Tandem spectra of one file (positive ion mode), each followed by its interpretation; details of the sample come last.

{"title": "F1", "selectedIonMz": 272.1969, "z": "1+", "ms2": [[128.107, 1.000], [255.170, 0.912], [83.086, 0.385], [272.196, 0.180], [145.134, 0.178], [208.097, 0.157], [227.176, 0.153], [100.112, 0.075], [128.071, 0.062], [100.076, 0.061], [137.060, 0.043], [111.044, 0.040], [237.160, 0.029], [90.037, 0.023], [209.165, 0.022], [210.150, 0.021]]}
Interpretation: Composition C13H26N3O3+; not identified further. Class: Carboxylic acids and derivatives. Estimated probability 0.96. Retention 3.1 min.
Fragment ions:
- 272.196 C13H26N3O3+ (precursor)
- 255.170 C13H23N2O3+ (NH3 lost)
- 227.176 C12H23N2O2+ (CH3NO lost)
- 145.134 C7H17N2O+
- 137.060 C8H9O2+
- 128.107 C7H14NO+
- 128.071 C6H10NO2+
- 100.112 C6H14N+
- 100.076 C5H10NO+
- 83.086 C6H11+

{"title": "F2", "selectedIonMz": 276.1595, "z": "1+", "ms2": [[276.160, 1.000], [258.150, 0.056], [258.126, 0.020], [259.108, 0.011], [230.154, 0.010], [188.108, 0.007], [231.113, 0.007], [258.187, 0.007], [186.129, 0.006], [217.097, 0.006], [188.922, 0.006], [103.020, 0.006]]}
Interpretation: Composition C16H22NO3+; not identified further. Estimated probability 0.98. Retention 3.2 min.
Fragment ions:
- 276.160 C16H22NO3+ (precursor)
- 258.150 C16H20NO2+ (H2O lost)
- 258.126 C16H18O3+•
- 230.154 C15H20NO+ (CH2O2 lost)
- 188.108 C12H14NO+ (C4H8O2 lost)
Candidates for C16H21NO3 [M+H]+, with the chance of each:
- Annotine, CC12CC34C5CCCN3CC=CC4(O)C1CC5OC2=O, p=30%
- CC1CC=CC(=O)C1C(O)C1=CCCN2C(=O)CCC12, p=3%
- CC1CC2C(=O)C(=O)C3=CCCN4CCCC32C4(O)C1 (in silico), p=3%
- not listed, p=64%

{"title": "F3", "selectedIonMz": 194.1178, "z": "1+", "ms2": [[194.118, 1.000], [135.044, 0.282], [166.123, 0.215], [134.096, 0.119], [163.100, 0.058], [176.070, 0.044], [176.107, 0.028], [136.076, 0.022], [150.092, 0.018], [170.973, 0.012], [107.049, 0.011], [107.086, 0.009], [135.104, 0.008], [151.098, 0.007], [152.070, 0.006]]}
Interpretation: Composition C11H16NO2+; not identified further. Estimated probability 0.92. Retention 3.3 min.
Fragment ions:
- 194.118 C11H16NO2+ (precursor)
- 176.107 C11H14NO+ (H2O lost)
- 166.123 C10H16NO+ (CO lost)
- 163.100 C10H13NO+•
- 150.092 C9H12NO+ (C2H4O lost)
- 136.076 C8H10NO+ (C3H6O lost)
- 135.044 C8H7O2+ (C3H9N lost)
- 134.096 C9H12N+ (C2H4O2 lost)

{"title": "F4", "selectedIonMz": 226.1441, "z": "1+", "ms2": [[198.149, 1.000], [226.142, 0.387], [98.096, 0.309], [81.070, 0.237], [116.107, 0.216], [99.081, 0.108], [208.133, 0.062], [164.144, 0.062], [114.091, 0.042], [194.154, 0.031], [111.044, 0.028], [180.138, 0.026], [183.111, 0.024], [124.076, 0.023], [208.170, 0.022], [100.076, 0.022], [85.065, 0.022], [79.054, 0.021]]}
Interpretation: Composition C12H20NO3+; not identified further. Estimated probability 1.00. Retention 3.0 min.
Fragment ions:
- 226.142 C12H20NO3+ (precursor)
- 208.133 C12H18NO2+ (H2O lost)
- 198.149 C11H20NO2+ (CO lost)
- 164.144 C11H18N+ (CH2O3 lost)
- 116.107 C6H14NO+
- 114.091 C6H12NO+
- 99.081 C6H11O+
- 98.096 C6H12N+
- 81.070 C6H9+

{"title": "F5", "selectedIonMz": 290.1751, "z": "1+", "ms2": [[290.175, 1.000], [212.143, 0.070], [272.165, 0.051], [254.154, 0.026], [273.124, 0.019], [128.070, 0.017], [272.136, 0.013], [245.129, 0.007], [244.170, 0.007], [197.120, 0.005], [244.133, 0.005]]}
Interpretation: Composition C17H24NO3+; not identified further. Estimated probability 0.99. Retention 3.3 min.
Fragment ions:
- 290.175 C17H24NO3+ (precursor)
- 272.165 C17H22NO2+ (H2O lost)
- 254.154 C17H20NO+ (2 H2O lost)
- 244.170 C16H22NO+ (CH2O2 lost)
- 244.133 C15H18NO2+ (C2H6O lost)
- 212.143 C15H18N+ (C2H6O3 lost)
- 128.070 C6H10NO2+

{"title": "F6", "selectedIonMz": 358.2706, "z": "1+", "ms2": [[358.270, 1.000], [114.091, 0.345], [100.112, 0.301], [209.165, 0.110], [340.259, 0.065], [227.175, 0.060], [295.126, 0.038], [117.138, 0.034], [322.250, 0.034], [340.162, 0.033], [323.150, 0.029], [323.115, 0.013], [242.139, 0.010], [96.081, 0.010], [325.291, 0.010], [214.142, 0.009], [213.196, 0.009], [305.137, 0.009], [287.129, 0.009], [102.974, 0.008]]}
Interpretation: Ion C18H36N3O4+, likely [M+H]+ of C18H35N3O4; structure open. Estimated probability 0.96. Retention 3.3 min.
Fragment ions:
- 358.270 C18H36N3O4+ (precursor)
- 340.259 C18H34N3O3+ (H2O lost)
- 322.250 C18H32N3O2+ (2 H2O lost)
- 227.175 C12H23N2O2+
- 209.165 C12H21N2O+
- 117.138 C6H17N2+
- 114.091 C6H12NO+
- 100.112 C6H14N+
Candidates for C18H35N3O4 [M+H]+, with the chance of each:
- 6-[6-(6-aminohexanoylamino)hexanoylamino]hexanoic acid, NCCCCCC(=O)NCCCCCC(=O)NCCCCCC(=O)O, p=6%
- NCCCCCCNC(=O)CCCCC(=O)NCCCCCC(=O)O (in silico), p=5%
- not listed, p=89%

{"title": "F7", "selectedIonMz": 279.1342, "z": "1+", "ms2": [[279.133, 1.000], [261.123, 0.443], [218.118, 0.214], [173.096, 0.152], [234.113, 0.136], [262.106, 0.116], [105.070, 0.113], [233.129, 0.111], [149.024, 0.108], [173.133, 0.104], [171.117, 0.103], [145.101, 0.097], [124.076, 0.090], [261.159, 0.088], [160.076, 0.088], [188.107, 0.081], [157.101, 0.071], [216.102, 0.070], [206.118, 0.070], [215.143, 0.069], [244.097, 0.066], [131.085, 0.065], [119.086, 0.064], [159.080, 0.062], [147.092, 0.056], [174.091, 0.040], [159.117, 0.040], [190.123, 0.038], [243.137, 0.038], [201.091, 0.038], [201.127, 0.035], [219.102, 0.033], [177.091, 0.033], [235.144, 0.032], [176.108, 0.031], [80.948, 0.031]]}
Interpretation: Best ion formula, uncertain: C14H19N2O4+. Estimated probability 0.62. Retention 3.3 min.
Fragment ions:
- 279.133 C14H19N2O4+ (precursor)
- 261.123 C14H17N2O3+ (H2O lost)
- 244.097 C14H14NO3+ (H2O + NH3 lost)
- 235.144 C13H19N2O2+ (CO2 lost)
- 234.113 C13H16NO3+ (CH3NO lost)
- 233.129 C13H17N2O2+ (CH2O2 lost)
- 219.102 C13H15O3+ (CH4N2O lost)
- 218.118 C13H16NO2+ (CH3NO2 lost)
- 216.102 C13H14NO2+ (CH5NO2 lost)
- 206.118 C12H16NO2+ (C2H3NO2 lost)
- 201.091 C13H13O2+ (CH6N2O2 lost)
- 190.123 C12H16NO+ (C2H3NO3 lost)
- 188.107 C12H14NO+ (C2H5NO3 lost)
- 177.091 C11H13O2+
- 176.108 C11H14NO+
- 174.091 C11H12NO+
- 173.133 C13H17+
- 173.096 C12H13O+
- 171.117 C13H15+
- 160.076 C10H10NO+
- 159.117 C12H15+
- 159.080 C11H11O+
- 157.101 C12H13+
- 149.024 C8H5O3+
- 147.092 C9H11N2+
- 145.101 C11H13+
- 131.085 C10H11+
- 124.076 C7H10NO+
- 119.086 C9H11+
- 105.070 C8H9+

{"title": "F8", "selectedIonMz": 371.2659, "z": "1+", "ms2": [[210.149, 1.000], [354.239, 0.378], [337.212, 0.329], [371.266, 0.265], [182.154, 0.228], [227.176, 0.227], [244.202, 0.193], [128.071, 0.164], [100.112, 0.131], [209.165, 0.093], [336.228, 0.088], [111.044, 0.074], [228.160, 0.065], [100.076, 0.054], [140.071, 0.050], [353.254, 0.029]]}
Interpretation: Composition C18H35N4O4+; not identified further. Estimated probability 1.00. Retention 3.4 min.
Fragment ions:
- 371.266 C18H35N4O4+ (precursor)
- 354.239 C18H32N3O4+ (NH3 lost)
- 336.228 C18H30N3O3+ (H2O + NH3 lost)
- 244.202 C12H26N3O2+
- 228.160 C12H22NO3+
- 227.176 C12H23N2O2+
- 210.149 C12H20NO2+
- 209.165 C12H21N2O+
- 182.154 C11H20NO+
- 140.071 C7H10NO2+
- 128.071 C6H10NO2+
- 111.044 C6H7O2+
- 100.112 C6H14N+
- 100.076 C5H10NO+

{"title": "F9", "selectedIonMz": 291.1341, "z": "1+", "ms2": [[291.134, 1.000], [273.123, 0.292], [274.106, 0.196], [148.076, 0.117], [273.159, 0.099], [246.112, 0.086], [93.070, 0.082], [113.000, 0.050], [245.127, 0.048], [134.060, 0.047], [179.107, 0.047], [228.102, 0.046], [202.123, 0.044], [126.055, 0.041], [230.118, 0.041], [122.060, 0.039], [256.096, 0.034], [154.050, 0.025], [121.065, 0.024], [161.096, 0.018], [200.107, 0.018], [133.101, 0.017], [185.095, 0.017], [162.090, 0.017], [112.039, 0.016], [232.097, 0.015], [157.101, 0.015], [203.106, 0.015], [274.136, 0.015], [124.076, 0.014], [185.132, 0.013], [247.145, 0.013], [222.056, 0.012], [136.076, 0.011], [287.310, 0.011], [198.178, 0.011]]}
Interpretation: Composition C15H19N2O4+; not identified further. Estimated probability 1.00. Retention 3.4 min.
Fragment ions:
- 291.134 C15H19N2O4+ (precursor)
- 274.106 C15H16NO4+ (NH3 lost)
- 273.123 C15H17N2O3+ (H2O lost)
- 256.096 C15H14NO3+ (H2O + NH3 lost)
- 247.145 C14H19N2O2+ (CO2 lost)
- 246.112 C14H16NO3+ (CH3NO lost)
- 232.097 C13H14NO3+ (C2H5NO lost)
- 230.118 C14H16NO2+ (CH3NO2 lost)
- 228.102 C14H14NO2+ (CH5NO2 lost)
- 203.106 C13H15O2+ (C2H4N2O2 lost)
- 202.123 C13H16NO+ (C2H3NO3 lost)
- 200.107 C13H14NO+ (C2H5NO3 lost)
- 185.132 C14H17+
- 185.095 C13H13O+
- 179.107 C11H15O2+
- 161.096 C11H13O+
- 157.101 C12H13+
- 154.050 C7H8NO3+
- 148.076 C9H10NO+
- 134.060 C8H8NO+
- 133.101 C10H13+
- 126.055 C6H8NO2+
- 124.076 C7H10NO+
- 122.060 C7H8NO+
- 121.065 C8H9O+
- 112.039 C5H6NO2+
- 93.070 C7H9+

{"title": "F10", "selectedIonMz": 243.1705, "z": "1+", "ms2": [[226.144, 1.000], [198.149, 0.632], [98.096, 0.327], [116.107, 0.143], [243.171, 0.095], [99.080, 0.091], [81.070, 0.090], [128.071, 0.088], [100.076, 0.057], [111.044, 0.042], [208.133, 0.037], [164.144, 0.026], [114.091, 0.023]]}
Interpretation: Composition C12H23N2O3+; not identified further. Estimated probability 1.00. Retention 3.1 min.
Fragment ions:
- 243.171 C12H23N2O3+ (precursor)
- 226.144 C12H20NO3+ (NH3 lost)
- 198.149 C11H20NO2+ (CH3NO lost)
- 128.071 C6H10NO2+
- 116.107 C6H14NO+
- 111.044 C6H7O2+
- 100.076 C5H10NO+
- 99.080 C6H11O+
- 98.096 C6H12N+
- 81.070 C6H9+
Candidates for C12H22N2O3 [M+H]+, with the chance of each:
- NC(=O)CCCCC(=O)NCCCCCC=O (in silico), p=11%
- not listed, p=89%

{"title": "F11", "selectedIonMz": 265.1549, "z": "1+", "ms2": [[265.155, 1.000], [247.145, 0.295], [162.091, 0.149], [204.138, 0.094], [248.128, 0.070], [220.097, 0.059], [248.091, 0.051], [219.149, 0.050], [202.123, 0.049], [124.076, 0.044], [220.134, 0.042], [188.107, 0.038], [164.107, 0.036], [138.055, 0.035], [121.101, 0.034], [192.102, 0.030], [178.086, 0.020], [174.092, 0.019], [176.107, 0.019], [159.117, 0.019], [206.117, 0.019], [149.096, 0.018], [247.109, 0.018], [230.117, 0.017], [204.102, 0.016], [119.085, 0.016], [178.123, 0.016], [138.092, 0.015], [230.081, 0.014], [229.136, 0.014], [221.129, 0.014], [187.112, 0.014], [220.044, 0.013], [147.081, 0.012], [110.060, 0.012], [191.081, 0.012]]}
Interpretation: Composition C14H21N2O3+; not identified further. Estimated probability 0.99. Retention 3.2 min.
Fragment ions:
- 265.155 C14H21N2O3+ (precursor)
- 248.128 C14H18NO3+ (NH3 lost)
- 247.145 C14H19N2O2+ (H2O lost)
- 230.117 C14H16NO2+ (H2O + NH3 lost)
- 221.129 C12H17N2O2+ (C2H4O lost)
- 220.134 C13H18NO2+ (CH3NO lost)
- 220.097 C12H14NO3+ (C2H7N lost)
- 219.149 C13H19N2O+ (CH2O2 lost)
- 206.117 C12H16NO2+ (C2H5NO lost)
- 204.138 C13H18NO+ (CH3NO2 lost)
- 204.102 C12H14NO2+ (C2H7NO lost)
- 202.123 C13H16NO+ (CH5NO2 lost)
- 192.102 C11H14NO2+ (C3H7NO lost)
- 191.081 C10H11N2O2+ (C4H10O lost)
- 188.107 C12H14NO+ (C2H7NO2 lost)
- 187.112 C13H15O+ (CH6N2O2 lost)
- 178.123 C11H16NO+ (C3H5NO2 lost)
- 178.086 C10H12NO2+ (C4H9NO lost)
- 176.107 C11H14NO+ (C3H7NO2 lost)
- 174.092 C11H12NO+ (C3H9NO2 lost)
- 164.107 C10H14NO+
- 162.091 C10H12NO+
- 159.117 C12H15+
- 149.096 C10H13O+
- 147.081 C10H11O+
- 138.092 C8H12NO+
- 138.055 C7H8NO2+
- 124.076 C7H10NO+
- 121.101 C9H13+
- 119.085 C9H11+
- 110.060 C6H8NO+

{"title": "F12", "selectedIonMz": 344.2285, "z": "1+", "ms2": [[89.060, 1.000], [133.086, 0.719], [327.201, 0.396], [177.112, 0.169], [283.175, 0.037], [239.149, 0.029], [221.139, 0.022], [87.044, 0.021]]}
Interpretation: Best structure, with high confidence: heptaethylene glycol, OCCOCCOCCOCCOCCOCCOCCO (C14H30O8, [M+NH4]+). Estimated probability 0.96. Retention 3.3 min.
Fragment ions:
- 327.201 C14H31O8+ (NH3 lost)
- 177.112 C8H17O4+ (*CCOCCOCCOCCO)
- 133.086 C6H13O3+ (*CCOCCOCCO)
- 89.060 C4H9O2+ (*CCOCCO)
Candidates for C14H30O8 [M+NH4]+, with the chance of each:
- heptaethylene glycol, OCCOCCOCCOCCOCCOCCOCCO, p=96%
- not listed, p=4%

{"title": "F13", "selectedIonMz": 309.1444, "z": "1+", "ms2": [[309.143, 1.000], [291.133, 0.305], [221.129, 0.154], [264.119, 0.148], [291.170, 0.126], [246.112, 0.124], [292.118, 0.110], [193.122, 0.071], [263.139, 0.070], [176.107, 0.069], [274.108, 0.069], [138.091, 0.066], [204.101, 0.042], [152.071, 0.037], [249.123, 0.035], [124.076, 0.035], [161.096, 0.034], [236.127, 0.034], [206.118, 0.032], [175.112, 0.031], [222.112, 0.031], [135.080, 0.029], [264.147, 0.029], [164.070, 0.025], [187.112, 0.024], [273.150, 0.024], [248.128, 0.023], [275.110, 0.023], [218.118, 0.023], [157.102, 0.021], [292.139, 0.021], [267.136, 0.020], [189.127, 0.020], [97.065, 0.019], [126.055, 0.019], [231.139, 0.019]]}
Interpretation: Composition C15H21N2O5+; not identified further. Estimated probability 0.99. Retention 3.3 min.
Fragment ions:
- 309.143 C15H21N2O5+ (precursor)
- 292.118 C15H18NO5+ (NH3 lost)
- 291.133 C15H19N2O4+ (H2O lost)
- 274.108 C15H16NO4+ (H2O + NH3 lost)
- 263.139 C14H19N2O3+ (CH2O2 lost)
- 249.123 C13H17N2O3+ (C2H4O2 lost)
- 248.128 C14H18NO3+ (CH3NO2 lost)
- 246.112 C14H16NO3+ (CH5NO2 lost)
- 236.127 C13H18NO3+ (C2H3NO2 lost)
- 222.112 C12H16NO3+ (C3H5NO2 lost)
- 221.129 C12H17N2O2+ (C3H4O3 lost)
- 218.118 C13H16NO2+ (C2H5NO3 lost)
- 206.118 C12H16NO2+
- 204.101 C12H14NO2+
- 193.122 C12H17O2+
- 189.127 C13H17O+
- 187.112 C13H15O+
- 176.107 C11H14NO+
- 175.112 C12H15O+
- 164.070 C9H10NO2+
- 161.096 C11H13O+
- 157.102 C12H13+
- 152.071 C8H10NO2+
- 138.091 C8H12NO+
- 135.080 C9H11O+
- 126.055 C6H8NO2+
- 124.076 C7H10NO+
- 97.065 C6H9O+

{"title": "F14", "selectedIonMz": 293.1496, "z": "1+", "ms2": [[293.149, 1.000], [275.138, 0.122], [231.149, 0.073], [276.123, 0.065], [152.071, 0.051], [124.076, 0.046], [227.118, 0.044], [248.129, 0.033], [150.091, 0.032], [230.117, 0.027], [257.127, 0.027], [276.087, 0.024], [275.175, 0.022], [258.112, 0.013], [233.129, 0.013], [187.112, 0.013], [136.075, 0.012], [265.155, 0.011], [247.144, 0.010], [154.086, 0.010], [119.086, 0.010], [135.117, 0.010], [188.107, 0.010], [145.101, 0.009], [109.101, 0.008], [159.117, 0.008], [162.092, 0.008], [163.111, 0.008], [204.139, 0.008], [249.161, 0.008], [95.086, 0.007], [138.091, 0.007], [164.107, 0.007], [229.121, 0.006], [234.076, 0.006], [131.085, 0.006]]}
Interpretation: Composition C15H21N2O4+; not identified further. Estimated probability 0.98. Retention 3.3 min.
Fragment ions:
- 293.149 C15H21N2O4+ (precursor)
- 276.123 C15H18NO4+ (NH3 lost)
- 275.138 C15H19N2O3+ (H2O lost)
- 265.155 C14H21N2O3+ (CO lost)
- 258.112 C15H16NO3+ (H2O + NH3 lost)
- 257.127 C15H17N2O2+ (2 H2O lost)
- 249.161 C14H21N2O2+ (CO2 lost)
- 248.129 C14H18NO3+ (CH3NO lost)
- 247.144 C14H19N2O2+ (CH2O2 lost)
- 234.076 C12H12NO4+ (C3H9N lost)
- 233.129 C13H17N2O2+ (C2H4O2 lost)
- 231.149 C14H19N2O+ (CH2O3 lost)
- 230.117 C14H16NO2+ (CH5NO2 lost)
- 227.118 C14H15N2O+ (CH6O3 lost)
- 204.139 C13H18NO+ (C2H3NO3 lost)
- 188.107 C12H14NO+
- 187.112 C13H15O+
- 164.107 C10H14NO+
- 163.111 C11H15O+
- 162.092 C10H12NO+
- 159.117 C12H15+
- 154.086 C8H12NO2+
- 152.071 C8H10NO2+
- 150.091 C9H12NO+
- 145.101 C11H13+
- 138.091 C8H12NO+
- 136.075 C8H10NO+
- 135.117 C10H15+
- 131.085 C10H11+
- 124.076 C7H10NO+
- 119.086 C9H11+
- 109.101 C8H13+
- 95.086 C7H11+

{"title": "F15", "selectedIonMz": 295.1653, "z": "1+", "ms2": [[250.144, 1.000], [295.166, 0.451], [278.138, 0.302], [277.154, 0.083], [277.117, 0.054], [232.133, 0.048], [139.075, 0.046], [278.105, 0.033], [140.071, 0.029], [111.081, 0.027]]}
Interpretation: Composition C15H23N2O4+; not identified further. Estimated probability 0.99. Retention 3.2 min.
Fragment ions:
- 295.166 C15H23N2O4+ (precursor)
- 278.138 C15H20NO4+ (NH3 lost)
- 277.154 C15H21N2O3+ (H2O lost)
- 250.144 C14H20NO3+ (CH3NO lost)
- 232.133 C14H18NO2+ (CH5NO2 lost)
- 139.075 C8H11O2+

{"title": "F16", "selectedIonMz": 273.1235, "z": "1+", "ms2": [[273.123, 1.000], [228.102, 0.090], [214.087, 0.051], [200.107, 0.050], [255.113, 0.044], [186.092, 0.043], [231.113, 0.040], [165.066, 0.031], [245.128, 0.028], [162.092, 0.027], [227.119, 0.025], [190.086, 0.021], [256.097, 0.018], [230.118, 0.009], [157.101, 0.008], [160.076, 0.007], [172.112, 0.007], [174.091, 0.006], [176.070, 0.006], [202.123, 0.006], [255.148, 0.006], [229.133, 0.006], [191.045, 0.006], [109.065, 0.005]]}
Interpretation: Composition C15H17N2O3+; not identified further. Estimated probability 1.00. Retention 3.3 min.
Fragment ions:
- 273.123 C15H17N2O3+ (precursor)
- 256.097 C15H14NO3+ (NH3 lost)
- 255.113 C15H15N2O2+ (H2O lost)
- 245.128 C14H17N2O2+ (CO lost)
- 231.113 C13H15N2O2+ (C2H2O lost)
- 230.118 C14H16NO2+ (HNCO lost)
- 229.133 C14H17N2O+ (CO2 lost)
- 228.102 C14H14NO2+ (CH3NO lost)
- 214.087 C13H12NO2+ (C2H5NO lost)
- 202.123 C13H16NO+ (C2HNO2 lost)
- 200.107 C13H14NO+ (C2H3NO2 lost)
- 191.045 C9H7N2O3+ (C6H10 lost)
- 190.086 C11H12NO2+ (C4H5NO lost)
- 186.092 C12H12NO+ (C3H5NO2 lost)
- 176.070 C10H10NO2+ (C5H7NO lost)
- 174.091 C11H12NO+ (C4H5NO2 lost)
- 172.112 C12H14N+
- 165.066 C8H9N2O2+
- 162.092 C10H12NO+
- 160.076 C10H10NO+
- 157.101 C12H13+
- 109.065 C7H9O+

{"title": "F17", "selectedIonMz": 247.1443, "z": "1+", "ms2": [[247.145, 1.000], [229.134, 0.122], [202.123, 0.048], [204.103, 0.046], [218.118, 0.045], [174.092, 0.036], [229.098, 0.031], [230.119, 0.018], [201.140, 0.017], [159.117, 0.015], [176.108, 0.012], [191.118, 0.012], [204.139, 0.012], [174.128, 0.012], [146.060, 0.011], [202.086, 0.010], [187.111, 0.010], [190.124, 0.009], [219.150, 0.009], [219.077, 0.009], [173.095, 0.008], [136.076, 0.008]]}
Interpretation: Composition C14H19N2O2+; not identified further. Estimated probability 0.99. Retention 3.3 min.
Fragment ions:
- 247.145 C14H19N2O2+ (precursor)
- 229.134 C14H17N2O+ (H2O lost)
- 218.118 C13H16NO2+ (CH3N lost)
- 204.139 C13H18NO+ (HNCO lost)
- 204.103 C12H14NO2+ (C2H5N lost)
- 202.123 C13H16NO+ (CH3NO lost)
- 202.086 C12H12NO2+ (C2H7N lost)
- 191.118 C11H15N2O+ (C3H4O lost)
- 190.124 C12H16NO+ (C2H3NO lost)
- 187.111 C13H15O+ (CH4N2O lost)
- 176.108 C11H14NO+ (C3H5NO lost)
- 174.128 C12H16N+ (C2H3NO2 lost)
- 174.092 C11H12NO+ (C3H7NO lost)
- 159.117 C12H15+ (C2H4N2O2 lost)
- 146.060 C9H8NO+
- 136.076 C8H10NO+

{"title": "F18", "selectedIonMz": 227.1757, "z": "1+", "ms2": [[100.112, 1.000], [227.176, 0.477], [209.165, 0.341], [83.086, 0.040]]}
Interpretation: Composition C12H23N2O2+; not identified further. Estimated probability 1.00. Retention 3.0 min.
Fragment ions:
- 227.176 C12H23N2O2+ (precursor)
- 209.165 C12H21N2O+ (H2O lost)
- 100.112 C6H14N+

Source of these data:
Source given for the study: environmental samples
Acquired on: Q Exactive
Run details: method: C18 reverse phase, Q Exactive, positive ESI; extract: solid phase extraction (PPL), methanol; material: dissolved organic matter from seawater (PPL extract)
Title: Lab ETNP 2017 and 2018
Repository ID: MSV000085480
